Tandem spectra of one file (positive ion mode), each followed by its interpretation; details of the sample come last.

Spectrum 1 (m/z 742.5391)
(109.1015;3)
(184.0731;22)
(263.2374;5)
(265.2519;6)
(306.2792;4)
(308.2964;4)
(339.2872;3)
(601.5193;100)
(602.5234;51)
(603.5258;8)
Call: Ion formula C41H77NO8P+; adduct and structure open. Class: Glycerophospholipids. (p = 1.00). Retention time: 597 s.
Peaks:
  184.0731 C5H15NO4P+
  263.2374 C18H31O+
  265.2519 C18H33O+
  601.5193 C39H69O4+ loss of C2H8NO4P

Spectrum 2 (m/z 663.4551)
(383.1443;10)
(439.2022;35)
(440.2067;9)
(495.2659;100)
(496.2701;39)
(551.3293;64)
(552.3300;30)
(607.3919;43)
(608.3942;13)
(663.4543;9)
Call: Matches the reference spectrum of Tris(2,4-di-tert-butylphenyl)phosphate. Formula C42H63O4P, ion [M+H]+, structure CC(C)(C)c1ccc(OP(=O)(Oc2ccc(C(C)(C)C)cc2C(C)(C)C)Oc2ccc(C(C)(C)C)cc2C(C)(C)C)c(C(C)(C)C)c1. Isomers are not excluded. Retention time: 707 s.
Peaks:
  439.2022 C26H32O4P+
  495.2659 C30H40O4P+ loss of C12H24
  551.3293 C34H48O4P+ loss of C8H16
  607.3919 C38H56O4P+ loss of C4H8
  663.4543 C42H64O4P+ precursor

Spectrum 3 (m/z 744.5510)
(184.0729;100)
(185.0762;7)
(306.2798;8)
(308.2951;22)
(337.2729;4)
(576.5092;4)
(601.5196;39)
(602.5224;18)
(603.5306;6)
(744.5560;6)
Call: Ion formula C41H79NO8P+; adduct and structure open. Class: Glycerophospholipids. (p = 0.99). Retention time: 627 s.
Peaks:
  184.0729 C5H15NO4P+
  306.2798 C20H36NO+
  308.2951 C20H38NO+
  337.2729 C21H37O3+
  601.5196 C39H69O4+ loss of C2H10NO4P
  744.5560 C41H79NO8P+ precursor

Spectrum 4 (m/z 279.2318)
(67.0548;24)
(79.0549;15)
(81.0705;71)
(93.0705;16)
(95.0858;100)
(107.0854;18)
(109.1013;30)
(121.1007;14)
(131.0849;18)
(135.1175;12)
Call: Ion formula C18H31O2+; adduct and structure open. (p = 1.00). Retention time: 424 s.
Peaks:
  67.0548 C5H7+
  79.0549 C6H7+
  81.0705 C6H9+ loss of C12H22O2
  93.0705 C7H9+ loss of C11H22O2
  95.0858 C7H11+ loss of C11H20O2
  107.0854 C8H11+ loss of C10H20O2
  109.1013 C8H13+ loss of C10H18O2
  121.1007 C9H13+ loss of C9H18O2
  131.0849 C10H11+ loss of C8H20O2
  135.1175 C10H15+ loss of C8H16O2

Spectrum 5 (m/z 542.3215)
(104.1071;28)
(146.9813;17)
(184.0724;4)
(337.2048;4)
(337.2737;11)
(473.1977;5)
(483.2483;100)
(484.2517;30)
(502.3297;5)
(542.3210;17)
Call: Ion C26H50NNaO7P+, likely [M+Na]+ of C26H50NO7P; structure open. Class: Glycerophospholipids. (p = 0.99). Retention time: 408 s.
Peaks:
  104.1071 C5H14NO+
  146.9813 C2H5NaO4P+
  337.2737 C21H37O3+
  483.2483 C23H41NaO7P+ loss of C3H9N
  502.3297 C26H49NO6P+ loss of HNaO

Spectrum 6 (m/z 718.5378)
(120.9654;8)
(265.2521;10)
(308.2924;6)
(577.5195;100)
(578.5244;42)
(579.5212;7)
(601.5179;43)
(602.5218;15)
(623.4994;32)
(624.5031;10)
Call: Lipid: PE 34:1 (C39H76NO8P, [M+H]+). Only the total of carbons and double bonds is known. Retention time: 656 s.
Peaks:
  265.2521 C18H33O+
  577.5195 C37H69O4+ loss of C2H8NO4P
  623.4994 C34H72O7P+ loss of C5H5NO

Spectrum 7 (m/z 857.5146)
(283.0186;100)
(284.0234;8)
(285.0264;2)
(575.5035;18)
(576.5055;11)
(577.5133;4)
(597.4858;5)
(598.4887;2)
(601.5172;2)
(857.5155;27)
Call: Ion C43H79NaO13P+, likely [M+Na]+ of C43H79O13P; structure open. Class: Glycerophospholipids. (p = 0.99). Retention time: 559 s.
Peaks:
  283.0186 C6H13NaO9P+
  575.5035 C37H67O4+
  857.5155 C43H79NaO13P+ precursor

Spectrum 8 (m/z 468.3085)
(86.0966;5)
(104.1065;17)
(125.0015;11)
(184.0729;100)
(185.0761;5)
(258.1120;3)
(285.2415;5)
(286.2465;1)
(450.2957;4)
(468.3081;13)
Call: lysophosphatidylcholine; LPC 14:0; C22H46NO7P; [M+H]+. Retention time: 385 s.
Peaks:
  86.0966 C5H12N+
  104.1065 C5H14NO+
  184.0729 C5H15NO4P+
  285.2415 C17H33O3+ loss of C5H14NO4P
  468.3081 C22H47NO7P+ precursor

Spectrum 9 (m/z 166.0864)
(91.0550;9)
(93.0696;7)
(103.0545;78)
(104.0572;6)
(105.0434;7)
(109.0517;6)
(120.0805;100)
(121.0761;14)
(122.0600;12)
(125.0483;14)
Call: [M+H]+ of C9H11NO2: Phenylalanine, NC(Cc1ccccc1)C(=O)O. Class: Carboxylic acids and derivatives. (p = 0.91). Retention time: 30 s.
Peaks:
  91.0550 C7H7+ benzyl/tropylium
  93.0696 C7H9+ (piece *Cc1ccccc1)
  103.0545 C8H7+ loss of CH5NO2
  120.0805 C8H10N+ phenylalanine immonium
  122.0600 C7H8NO+ loss of C2H4O
Possible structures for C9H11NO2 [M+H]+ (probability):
  Phenylalanine, NC(Cc1ccccc1)C(=O)O, p=0.91
  not listed, p=0.09

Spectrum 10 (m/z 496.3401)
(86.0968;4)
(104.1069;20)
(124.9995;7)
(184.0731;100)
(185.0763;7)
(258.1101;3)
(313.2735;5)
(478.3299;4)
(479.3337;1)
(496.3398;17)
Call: Lipid: LPC 16:0 (C24H50NO7P, [M+H]+). Branching and the place of the chain on the backbone are not determined. Retention time: 421 s.
Peaks:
  86.0968 C5H12N+
  104.1069 C5H14NO+
  124.9995 C2H6O4P+
  184.0731 C5H15NO4P+
  313.2735 C19H37O3+ loss of C5H14NO4P
  496.3398 C24H51NO7P+ precursor

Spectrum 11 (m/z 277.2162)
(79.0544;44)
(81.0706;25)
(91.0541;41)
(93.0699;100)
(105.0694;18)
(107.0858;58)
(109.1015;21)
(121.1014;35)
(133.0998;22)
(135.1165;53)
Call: Ion formula C18H29O2+; adduct and structure open. (p = 1.00). Retention time: 403 s.
Peaks:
  79.0544 C6H7+ loss of C12H22O2
  81.0706 C6H9+ loss of C12H20O2
  91.0541 C7H7+ loss of C11H22O2
  93.0699 C7H9+ loss of C11H20O2
  105.0694 C8H9+ loss of C10H20O2
  107.0858 C8H11+ loss of C10H18O2
  109.1015 C8H13+ loss of C10H16O2
  121.1014 C9H13+ loss of C9H16O2
  135.1165 C10H15+ loss of C8H14O2

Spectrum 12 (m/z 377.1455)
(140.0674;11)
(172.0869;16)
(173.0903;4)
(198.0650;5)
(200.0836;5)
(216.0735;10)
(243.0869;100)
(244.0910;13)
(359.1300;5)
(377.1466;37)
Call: Level 2: Riboflavin | C17H20N4O6 | [M+H]+ | Cc1cc2nc3c(=O)[nH]c(=O)nc-3n(CC(O)C(O)C(O)CO)c2cc1C. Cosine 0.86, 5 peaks. Retention time: 197 s.
Peaks:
  172.0869 C10H10N3+
  377.1466 C17H21N4O6+ precursor

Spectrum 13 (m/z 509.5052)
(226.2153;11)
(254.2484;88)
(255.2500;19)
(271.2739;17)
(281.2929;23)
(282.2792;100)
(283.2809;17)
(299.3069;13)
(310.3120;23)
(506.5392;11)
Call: Ion C32H65N2O2+, likely [M+H]+ of C32H64N2O2; structure open. Class: Fatty Acyls. (p = 0.95). Retention time: 670 s.
Peaks:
  254.2484 C16H32NO+
  271.2739 C16H35N2O+
  282.2792 C18H36NO+
Possible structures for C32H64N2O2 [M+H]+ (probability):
  N-[2-(tetradecanoylamino)ethyl]hexadecanamide, CCCCCCCCCCCCCCCC(=O)NCCNC(=O)CCCCCCCCCCCCC, p=0.50
  not listed, p=0.50

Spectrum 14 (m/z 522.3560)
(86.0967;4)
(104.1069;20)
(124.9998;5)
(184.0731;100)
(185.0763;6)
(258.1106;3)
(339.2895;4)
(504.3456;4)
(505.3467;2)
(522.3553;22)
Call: Fragments are those of a lysophosphatidylcholine. Mass fits LPC 18:1, C26H52NO7P, as [M+H]+. The chain is known only by its carbons and double bonds. Retention time: 431 s.
Peaks:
  104.1069 C5H14NO+
  124.9998 C2H6O4P+
  184.0731 C5H15NO4P+
  339.2895 C21H39O3+ loss of C5H14NO4P
  504.3456 C26H51NO6P+ loss of H2O
  522.3553 C26H53NO7P+ precursor

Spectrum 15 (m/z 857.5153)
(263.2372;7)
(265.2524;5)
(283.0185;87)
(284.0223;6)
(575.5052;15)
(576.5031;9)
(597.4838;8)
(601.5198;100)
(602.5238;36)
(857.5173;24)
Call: Ion C43H79NaO13P+, likely [M+Na]+ of C43H79O13P; structure open. Class: Glycerophospholipids. (p = 0.95). Retention time: 595 s.
Peaks:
  263.2372 C18H31O+
  265.2524 C18H33O+
  283.0185 C6H13NaO9P+
  575.5052 C37H67O4+
  601.5198 C39H69O4+
  857.5173 C43H79NaO13P+ precursor

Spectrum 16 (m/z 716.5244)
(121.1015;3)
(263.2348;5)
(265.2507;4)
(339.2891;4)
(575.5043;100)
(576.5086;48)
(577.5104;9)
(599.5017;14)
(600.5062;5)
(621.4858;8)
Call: phosphatidylethanolamine; PE 34:2; C39H74NO8P; [M+H]+. Sum composition; the individual chains are not resolved. Retention time: 553 s.
Peaks:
  575.5043 C37H67O4+ loss of C2H8NO4P
  621.4858 C34H70O7P+ loss of C5H5NO

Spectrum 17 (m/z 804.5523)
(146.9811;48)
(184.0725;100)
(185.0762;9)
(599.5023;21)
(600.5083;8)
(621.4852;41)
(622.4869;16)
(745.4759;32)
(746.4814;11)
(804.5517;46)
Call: Ion formula C44H80NNaO8P+; adduct and structure open. Class: Glycerophospholipids. (p = 0.98). Retention time: 596 s.
Peaks:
  146.9811 C2H5NaO4P+
  745.4759 C41H71NaO8P+ loss of C3H9N
  804.5517 C44H80NNaO8P+ precursor

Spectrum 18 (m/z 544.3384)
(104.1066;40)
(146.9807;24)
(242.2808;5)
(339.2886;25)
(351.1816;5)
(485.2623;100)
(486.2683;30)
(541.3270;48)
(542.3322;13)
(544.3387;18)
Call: Ion C26H52NNaO7P+, likely [M+Na]+ of C26H52NO7P; structure open. Class: Glycerophospholipids. (p = 0.99). Retention time: 432 s.
Peaks:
  104.1066 C5H14NO+
  146.9807 C2H5NaO4P+
  339.2886 C21H39O3+
  485.2623 C23H43NaO7P+ loss of C3H9N

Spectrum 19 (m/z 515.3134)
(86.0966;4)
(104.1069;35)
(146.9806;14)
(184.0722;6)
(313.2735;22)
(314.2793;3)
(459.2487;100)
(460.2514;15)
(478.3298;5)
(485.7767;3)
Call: No confident match or formula. Retention time: 422 s.

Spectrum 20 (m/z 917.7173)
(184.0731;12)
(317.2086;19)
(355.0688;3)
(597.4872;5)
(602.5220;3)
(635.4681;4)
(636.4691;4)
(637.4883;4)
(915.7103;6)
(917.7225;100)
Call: Unknown. Retention time: 685 s.

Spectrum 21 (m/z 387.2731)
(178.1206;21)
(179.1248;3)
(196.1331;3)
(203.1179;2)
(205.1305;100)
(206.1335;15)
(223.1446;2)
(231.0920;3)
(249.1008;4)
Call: Ion formula C20H36N4NaO2+; adduct and structure open. (p = 0.98). Retention time: 247 s.
Peaks:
  178.1206 C9H17NNaO+
  205.1305 C10H18N2NaO+ loss of C10H18N2O

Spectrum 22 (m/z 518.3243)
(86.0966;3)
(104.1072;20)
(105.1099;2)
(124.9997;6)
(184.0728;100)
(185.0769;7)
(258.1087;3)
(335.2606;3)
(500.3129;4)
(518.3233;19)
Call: Level 3: LPC 18:3 | C26H48NO7P | [M+H]+. Retention time: 390 s.
Peaks:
  104.1072 C5H14NO+
  124.9997 C2H6O4P+
  184.0728 C5H15NO4P+
  500.3129 C26H47NO6P+ loss of H2O
  518.3233 C26H49NO7P+ precursor

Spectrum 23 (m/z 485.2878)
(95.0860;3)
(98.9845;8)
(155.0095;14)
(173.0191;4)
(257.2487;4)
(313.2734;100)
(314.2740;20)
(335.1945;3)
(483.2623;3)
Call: C22H45O9P, seen as [M+H]+: LPG 16:0. Compound class: lysophosphatidylglycerol. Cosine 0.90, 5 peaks. Retention time: 425 s.
Peaks:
  155.0095 C3H8O5P+
  313.2734 C19H37O3+ loss of C3H9O6P

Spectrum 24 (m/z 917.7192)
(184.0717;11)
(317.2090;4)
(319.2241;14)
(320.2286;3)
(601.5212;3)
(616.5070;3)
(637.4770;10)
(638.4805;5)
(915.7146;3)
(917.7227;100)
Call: No annotation. Retention time: 645 s.

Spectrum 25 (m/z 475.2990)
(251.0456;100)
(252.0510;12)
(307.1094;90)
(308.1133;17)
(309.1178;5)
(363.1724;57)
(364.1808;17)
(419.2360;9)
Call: Ion C28H44O4P+, likely [M+H]+ of C28H43O4P; structure open. Class: Organic phosphoric acids and derivatives. (p = 0.90). Retention time: 493 s.
Peaks:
  251.0456 C12H12O4P+
  307.1094 C16H20O4P+ loss of C12H24
  363.1724 C20H28O4P+ loss of C8H16
  364.1808 C20H29O4P+•
  419.2360 C24H36O4P+ loss of C4H8
Possible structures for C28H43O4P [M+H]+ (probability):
  bis(2,4-ditert-butylphenyl) hydrogen phosphate, CC(C)(C)c1ccc(OP(=O)(O)Oc2ccc(C(C)(C)C)cc2C(C)(C)C)c(C(C)(C)C)c1, p=0.30
  bis(2,6-ditert-butylphenyl) hydrogen phosphate, CC(C)(C)c1cccc(C(C)(C)C)c1OP(=O)(O)Oc1c(C(C)(C)C)cccc1C(C)(C)C, p=0.07
  CC(C)(C)CC(C)(C)c1ccc(OP(=O)(O)Oc2ccc(C(C)(C)CC(C)(C)C)cc2)cc1, p=0.04
  bis(3,5-ditert-butylphenyl) hydrogen phosphate, CC(C)(C)c1cc(OP(=O)(O)Oc2cc(C(C)(C)C)cc(C(C)(C)C)c2)cc(C(C)(C)C)c1, p=0.03
  not listed, p=0.56

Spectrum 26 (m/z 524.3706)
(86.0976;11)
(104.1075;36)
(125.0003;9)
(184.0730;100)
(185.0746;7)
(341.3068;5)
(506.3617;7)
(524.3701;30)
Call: Level 3: LPC 18:0 | C26H54NO7P | [M+H]+. The spectrum gives chain length, not branching or attachment site. Retention time: 459 s.
Peaks:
  104.1075 C5H14NO+
  125.0003 C2H6O4P+
  184.0730 C5H15NO4P+
  506.3617 C26H53NO6P+ loss of H2O
  524.3701 C26H55NO7P+ precursor

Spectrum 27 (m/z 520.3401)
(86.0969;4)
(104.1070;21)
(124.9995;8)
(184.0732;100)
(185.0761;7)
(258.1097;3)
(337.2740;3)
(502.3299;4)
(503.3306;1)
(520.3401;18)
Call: LPC 18:2, C26H50NO7P, [M+H]+; lysophosphatidylcholine by its class-specific fragments. Retention time: 410 s.
Peaks:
  86.0969 C5H12N+
  104.1070 C5H14NO+
  124.9995 C2H6O4P+
  184.0732 C5H15NO4P+
  502.3299 C26H49NO6P+ loss of H2O
  520.3401 C26H51NO7P+ precursor

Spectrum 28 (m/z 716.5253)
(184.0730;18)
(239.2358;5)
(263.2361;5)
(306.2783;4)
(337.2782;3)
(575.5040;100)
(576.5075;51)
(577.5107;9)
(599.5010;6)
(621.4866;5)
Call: Ion formula C39H75NO8P+; adduct and structure open. Class: Glycerophospholipids. (p = 1.00). Retention time: 591 s.
Peaks:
  184.0730 C5H15NO4P+
  263.2361 C18H31O+
  575.5040 C37H67O4+ loss of C2H8NO4P
  621.4866 C34H70O7P+ loss of C5H5NO

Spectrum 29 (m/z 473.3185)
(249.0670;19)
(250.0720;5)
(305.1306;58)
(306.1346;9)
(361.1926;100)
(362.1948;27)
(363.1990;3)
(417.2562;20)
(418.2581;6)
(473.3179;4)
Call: Ion C29H46O3P+, likely [M+H]+ of C29H45O3P; structure open. Class: Benzene and substituted derivatives. (p = 0.94). Retention time: 586 s.
Peaks:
  249.0670 C13H14O3P+
  305.1306 C17H22O3P+ loss of C12H24
  361.1926 C21H30O3P+ loss of C8H16
  417.2562 C25H38O3P+ loss of C4H8
  473.3179 C29H46O3P+ precursor
Possible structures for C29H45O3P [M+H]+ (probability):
  CC(C)(C)c1ccc(OP(C)(=O)Oc2ccc(C(C)(C)C)cc2C(C)(C)C)c(C(C)(C)C)c1, p=0.25
  bis(2,4-ditert-butylphenyl) methyl phosphite, COP(Oc1ccc(C(C)(C)C)cc1C(C)(C)C)Oc1ccc(C(C)(C)C)cc1C(C)(C)C, p=0.14
  Cc1cc(C(C)(C)C)c(OP(O)Oc2ccc(C(C)(C)C)cc2C(C)(C)C)c(C(C)(C)C)c1, p=0.11
  not listed, p=0.50

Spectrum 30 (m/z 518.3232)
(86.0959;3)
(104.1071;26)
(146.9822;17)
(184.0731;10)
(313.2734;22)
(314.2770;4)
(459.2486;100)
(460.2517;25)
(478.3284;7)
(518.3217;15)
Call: [M+Na]+ of C24H50NO7P. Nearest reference: LPC 16:0; the fit is partial. Branching and the place of the chain on the backbone are not determined. Class: lysophosphatidylcholine. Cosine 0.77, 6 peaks. Retention time: 420 s.
Peaks:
  86.0959 C5H12N+
  104.1071 C5H14NO+
  146.9822 C2H5NaO4P+
  313.2734 C19H37O3+
  459.2486 C21H41NaO7P+ loss of C3H9N

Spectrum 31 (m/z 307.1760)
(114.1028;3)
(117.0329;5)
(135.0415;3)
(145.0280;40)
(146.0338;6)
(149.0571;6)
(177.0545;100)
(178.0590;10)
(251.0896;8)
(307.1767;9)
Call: Formula C15H22N4O3, ion [M+H]+. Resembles Feruloyl agmatine (COc1cc(C=CC(=O)NCCCCN=C(N)N)ccc1O) but not peak for peak; possibly an isomer. Class: Phenylpropanoids and polyketides > Cinnamic acids and derivatives. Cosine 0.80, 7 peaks. Retention time: 189 s.
Peaks:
  114.1028 C5H12N3+ loss of C10H11NO3
  117.0329 C8H5O+ loss of C7H18N4O2
  145.0280 C9H5O2+ loss of C6H18N4O
  177.0545 C10H9O3+ loss of C5H14N4
  307.1767 C15H23N4O3+ precursor

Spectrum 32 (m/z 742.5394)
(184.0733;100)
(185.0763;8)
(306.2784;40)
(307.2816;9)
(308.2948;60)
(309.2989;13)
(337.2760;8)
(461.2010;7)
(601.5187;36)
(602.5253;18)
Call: Ion formula C41H77NO8P+; adduct and structure open. Class: Glycerophospholipids. (p = 0.97). Retention time: 633 s.
Peaks:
  184.0733 C5H15NO4P+
  306.2784 C20H36NO+
  308.2948 C20H38NO+
  601.5187 C39H69O4+ loss of C2H8NO4P
  602.5253 C35H73NO4P+ loss of C6H4O4

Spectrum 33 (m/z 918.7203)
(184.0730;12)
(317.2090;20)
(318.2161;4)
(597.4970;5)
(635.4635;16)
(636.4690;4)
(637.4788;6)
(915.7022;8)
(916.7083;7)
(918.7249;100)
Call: Unassigned. Retention time: 691 s.

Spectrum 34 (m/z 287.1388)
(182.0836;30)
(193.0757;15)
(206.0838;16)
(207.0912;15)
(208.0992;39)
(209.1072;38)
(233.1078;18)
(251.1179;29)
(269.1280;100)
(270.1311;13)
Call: Ion C16H19N2O3+, likely [M+H]+ of C16H18N2O3; structure open. Class: Harmala alkaloids. (p = 1.00). Retention time: 190 s.
Peaks:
  182.0836 C12H10N2+•
  193.0757 C13H9N2+ loss of C3H10O3
  206.0838 C14H10N2+•
  207.0912 C14H11N2+ loss of C2H8O3
  208.0992 C14H12N2+•
  209.1072 C14H13N2+ loss of C2H6O3
  233.1078 C16H13N2+ loss of 3 H2O
  251.1179 C16H15N2O+ loss of 2 H2O
  269.1280 C16H17N2O2+ loss of H2O
Possible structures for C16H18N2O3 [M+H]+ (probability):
  5-(9H-pyrido[3,4-b]indol-1-yl)pentane-1,2,5-triol, OCC(O)CCC(O)c1nccc2c1[nH]c1ccccc12 (in silico), p=0.07
  CC(C(O)CO)C(O)c1nccc2c1[nH]c1ccccc12 (in silico), p=0.05
  OCC(O)C(O)CCc1nccc2c1[nH]c1ccccc12 (in silico), p=0.03
  not listed, p=0.85

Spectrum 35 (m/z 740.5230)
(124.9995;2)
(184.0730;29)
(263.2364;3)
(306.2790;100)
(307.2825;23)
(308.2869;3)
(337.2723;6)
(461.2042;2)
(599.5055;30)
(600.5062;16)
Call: Ion formula C41H75NO8P+; adduct and structure open. Class: Glycerophospholipids. (p = 1.00). Retention time: 523 s.
Peaks:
  184.0730 C5H15NO4P+
  306.2790 C20H36NO+
  337.2723 C21H37O3+
  599.5055 C39H67O4+ loss of C2H8NO4P

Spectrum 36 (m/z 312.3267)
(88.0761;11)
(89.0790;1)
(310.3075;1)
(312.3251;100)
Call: Ion formula C20H42NO+; adduct and structure open. (p = 1.00). Retention time: 563 s.
Peaks:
  88.0761 C4H10NO+
  312.3251 C20H42NO+ precursor

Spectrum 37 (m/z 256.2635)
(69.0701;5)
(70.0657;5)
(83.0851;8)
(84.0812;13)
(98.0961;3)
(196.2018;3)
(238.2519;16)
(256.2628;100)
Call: Ion C16H34NO+, likely [M+H]+ of C16H33NO; structure open. (p = 0.97). Retention time: 554 s.
Peaks:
  69.0701 C5H9+ loss of C11H25NO
  70.0657 C4H8N+ loss of C12H26O
  83.0851 C6H11+ loss of C10H23NO
  84.0812 C5H10N+ loss of C11H24O
  98.0961 C6H12N+ loss of C10H22O
  238.2519 C16H32N+ loss of H2O
  256.2628 C16H34NO+ precursor

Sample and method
Source given for the study: food metagenome
Mass spectrometer: maXis
Material: Bread_multigrain
Setting: solid material, frozen
Method: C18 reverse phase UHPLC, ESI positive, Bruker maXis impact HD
Food category: food_source_complex
Extract: ethanol-water (19:1)
Data set: GFOP - Food - Beverage - Data set 1
